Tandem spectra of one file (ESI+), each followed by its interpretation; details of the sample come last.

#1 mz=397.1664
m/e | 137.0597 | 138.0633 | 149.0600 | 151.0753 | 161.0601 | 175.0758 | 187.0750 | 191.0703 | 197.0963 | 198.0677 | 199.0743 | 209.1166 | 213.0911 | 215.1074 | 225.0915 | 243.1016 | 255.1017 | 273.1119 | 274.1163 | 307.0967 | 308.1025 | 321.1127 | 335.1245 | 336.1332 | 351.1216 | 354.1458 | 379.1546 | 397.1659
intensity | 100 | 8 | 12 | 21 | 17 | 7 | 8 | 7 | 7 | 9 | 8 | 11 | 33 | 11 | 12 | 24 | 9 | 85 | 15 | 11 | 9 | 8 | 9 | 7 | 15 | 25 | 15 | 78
Composition C23H25O6+; not identified further. Estimated probability 0.98. Retention 3.0 min.
Assigned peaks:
  m/z 137.0597 C8H9O2+
  m/z 149.0600 C9H9O2+
  m/z 151.0753 C9H11O2+
  m/z 161.0601 C10H9O2+
  m/z 175.0758 C11H11O2+
  m/z 187.0750 C12H11O2+
  m/z 191.0703 C11H11O3+
  m/z 197.0963 C14H13O+
  m/z 199.0743 C13H11O2+ (C10H14O4 lost)
  m/z 209.1166 C12H17O3+ (C11H8O3 lost)
  m/z 213.0911 C14H13O2+ (C9H12O4 lost)
  m/z 215.1074 C14H15O2+ (C9H10O4 lost)
  m/z 225.0915 C15H13O2+ (C8H12O4 lost)
  m/z 243.1016 C15H15O3+ (C8H10O3 lost)
  m/z 255.1017 C16H15O3+ (C7H10O3 lost)
  m/z 273.1119 C16H17O4+ (C7H8O2 lost)
  m/z 307.0967 C19H15O4+ (C4H10O2 lost)
  m/z 321.1127 C20H17O4+ (C3H8O2 lost)
  m/z 351.1216 C21H19O5+ (C2H6O lost)
  m/z 354.1458 C21H22O5+•
  m/z 379.1546 C23H23O5+ (H2O lost)
  m/z 397.1659 C23H25O6+ (precursor)

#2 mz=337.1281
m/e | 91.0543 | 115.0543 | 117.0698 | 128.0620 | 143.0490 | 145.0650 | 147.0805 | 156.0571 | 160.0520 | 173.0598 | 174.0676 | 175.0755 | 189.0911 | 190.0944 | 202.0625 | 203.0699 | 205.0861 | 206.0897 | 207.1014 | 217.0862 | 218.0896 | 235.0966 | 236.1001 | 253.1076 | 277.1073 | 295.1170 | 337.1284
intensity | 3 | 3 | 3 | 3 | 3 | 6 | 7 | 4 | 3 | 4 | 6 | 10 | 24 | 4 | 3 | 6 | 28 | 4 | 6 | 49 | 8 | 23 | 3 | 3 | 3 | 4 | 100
Likely formula C17H20O7 ([M+H]+, ion C17H21O7+). Estimated probability 0.93. Retention 3.0 min.
Assigned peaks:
  m/z 91.0543 C7H7+
  m/z 115.0543 C9H7+
  m/z 117.0698 C9H9+
  m/z 143.0490 C10H7O+ (C7H14O6 lost)
  m/z 145.0650 C10H9O+ (C7H12O6 lost)
  m/z 147.0805 C10H11O+ (C7H10O6 lost)
  m/z 173.0598 C11H9O2+ (C6H12O5 lost)
  m/z 174.0676 C11H10O2+•
  m/z 175.0755 C11H11O2+ (C6H10O5 lost)
  m/z 189.0911 C12H13O2+ (C5H8O5 lost)
  m/z 203.0699 C12H11O3+ (C5H10O4 lost)
  m/z 205.0861 C12H13O3+ (C5H8O4 lost)
  m/z 207.1014 C12H15O3+ (C5H6O4 lost)
  m/z 217.0862 C13H13O3+ (C4H8O4 lost)
  m/z 235.0966 C13H15O4+ (C4H6O3 lost)
  m/z 253.1076 C13H17O5+ (C4H4O2 lost)
  m/z 277.1073 C15H17O5+ (C2H4O2 lost)
  m/z 295.1170 C15H19O6+ (C2H2O lost)
  m/z 337.1284 C17H21O7+ (precursor)

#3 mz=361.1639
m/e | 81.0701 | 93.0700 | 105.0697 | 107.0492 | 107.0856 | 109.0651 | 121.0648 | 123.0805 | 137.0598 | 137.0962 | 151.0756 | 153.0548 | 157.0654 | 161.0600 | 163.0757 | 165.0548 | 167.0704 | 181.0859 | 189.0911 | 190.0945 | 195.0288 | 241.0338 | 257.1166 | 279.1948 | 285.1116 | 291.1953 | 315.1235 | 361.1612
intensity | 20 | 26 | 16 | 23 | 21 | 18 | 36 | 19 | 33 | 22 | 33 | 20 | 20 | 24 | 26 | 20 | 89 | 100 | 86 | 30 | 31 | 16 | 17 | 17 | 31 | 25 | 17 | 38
Composition C20H25O6+; not identified further. Estimated probability 1.00. Retention 3.0 min.
Assigned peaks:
  m/z 81.0701 C6H9+
  m/z 93.0700 C7H9+
  m/z 105.0697 C8H9+
  m/z 107.0492 C7H7O+
  m/z 107.0856 C8H11+
  m/z 109.0651 C7H9O+
  m/z 121.0648 C8H9O+
  m/z 123.0805 C8H11O+
  m/z 137.0598 C8H9O2+
  m/z 137.0962 C9H13O+
  m/z 151.0756 C9H11O2+
  m/z 153.0548 C8H9O3+
  m/z 157.0654 C11H9O+
  m/z 161.0600 C10H9O2+
  m/z 163.0757 C10H11O2+ (C10H14O4 lost)
  m/z 165.0548 C9H9O3+ (C11H16O3 lost)
  m/z 167.0704 C9H11O3+ (C11H14O3 lost)
  m/z 181.0859 C10H13O3+ (C10H12O3 lost)
  m/z 189.0911 C12H13O2+ (C8H12O4 lost)
  m/z 195.0288 C9H7O5+ (C11H18O lost)
  m/z 257.1166 C16H17O3+ (C4H8O3 lost)
  m/z 285.1116 C17H17O4+ (C3H8O2 lost)
  m/z 315.1235 C18H19O5+ (C2H6O lost)
  m/z 361.1612 C20H25O6+ (precursor)

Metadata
Organism or sample type: Mus musculus
Mass spectrometer: Q Exactive
Study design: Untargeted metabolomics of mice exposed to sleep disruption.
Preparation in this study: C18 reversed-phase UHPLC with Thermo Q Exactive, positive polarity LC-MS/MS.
Strain: C57BL/6N
Treatment: sleep disruption (group not specified)
Method: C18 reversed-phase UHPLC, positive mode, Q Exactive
Title: ONR MouseStudy
